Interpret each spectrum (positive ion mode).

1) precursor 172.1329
91.0542 58 (C7H7+) / 93.0697 29 (C7H9+) / 95.0854 100 (C7H11+) / 96.0892 9 / 109.1006 44 (C8H13+) / 110.0954 17 (C7H12N+) / 117.0704 11 / 119.0847 55 (C9H11+) / 120.0894 5 / 126.1266 5 (C8H16N+) / 136.1115 29 (C9H14N+) / 137.0958 74 (C9H13O+) / 154.1222 70 (C9H16NO+) / 155.1259 9
Result: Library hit: gabapentin; C9H17NO2; [M+H]+; NCC1(CC(=O)O)CCCCC1. Isomers are not excluded. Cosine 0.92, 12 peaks. RT 59 s.

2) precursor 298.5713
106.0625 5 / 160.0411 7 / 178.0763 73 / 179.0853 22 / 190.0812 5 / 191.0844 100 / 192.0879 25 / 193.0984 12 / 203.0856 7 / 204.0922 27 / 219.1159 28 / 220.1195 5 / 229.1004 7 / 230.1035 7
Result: Unassigned. RT 202 s.

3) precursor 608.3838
89.0595 24 (C4H9O2+ from *CCOCCO) / 133.0857 100 (C6H13O3+ from *CCOCCOCCO) / 160.0428 13 / 177.1116 33 (C8H17O4+ from *CCOCCOCCOCCO) / 191.0708 11 / 216.0619 19 (C9H12O6+•) / 217.0515 14 / 221.1384 17 (C10H21O5+ from *CCOCCOCCOCCOCCO) / 312.0835 18 / 346.0658 11 / 349.1149 36 / 371.1105 14 / 403.1265 16 / 591.3557 16 (C26H55O14+)
Result: C26H54O14, seen as [M+NH4]+; assigned to HO-PEG13-OH, OCCOCCOCCOCCOCCOCCOCCOCCOCCOCCOCCOCCOCCO. Likely class: Organooxygen compounds. Confidence 1.00. RT 203 s.
Candidates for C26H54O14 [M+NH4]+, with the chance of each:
- HO-PEG13-OH, OCCOCCOCCOCCOCCOCCOCCOCCOCCOCCOCCOCCOCCO 1.00
- something else 0.00

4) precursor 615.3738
149.1346 9 / 213.1612 10 / 239.1793 12 (C18H23+) / 241.1936 10 (C18H25+) / 253.1944 16 (C19H25+) / 254.2012 11 (C19H26+•) / 255.2106 11 (C19H27+) / 323.2698 13 / 349.2866 13 / 367.3000 23 / 385.3093 100 (C26H41O2+) / 386.3128 46 / 387.3205 10 / 403.3195 16 (C26H43O3+)
Result: Likely formula C32H54O11 ([M+H]+, ion C32H55O11+). Confidence 0.91. RT 285 s.

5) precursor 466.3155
158.0809 29 (C7H12NO3+ from *C(C)CCC(=O)NCC(=O)O) / 159.1169 17 (C12H15+) / 199.1482 26 (C15H19+) / 209.1321 44 (C16H17+) / 211.1457 22 / 213.1633 39 (C16H21+) / 225.1630 18 (C17H21+) / 227.1437 49 / 227.1792 28 (C17H23+) / 319.2408 55 (C24H31+) / 337.2522 100 (C24H33O+) / 338.2543 22 / 412.2837 97 (C26H38NO3+) / 413.2886 27
Result: Neutral formula C26H43NO6 ([M+H]+); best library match glycocholic acid, SMILES CC(CCC(=O)NCC(=O)O)C1CCC2C3C(O)CC4CC(O)CCC4(C)C3CC(O)C12C. RT 286 s.

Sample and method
Organism: Homo sapiens
Acquired on: maXis
Material: plasma
Title: S aureus infection biomarkers
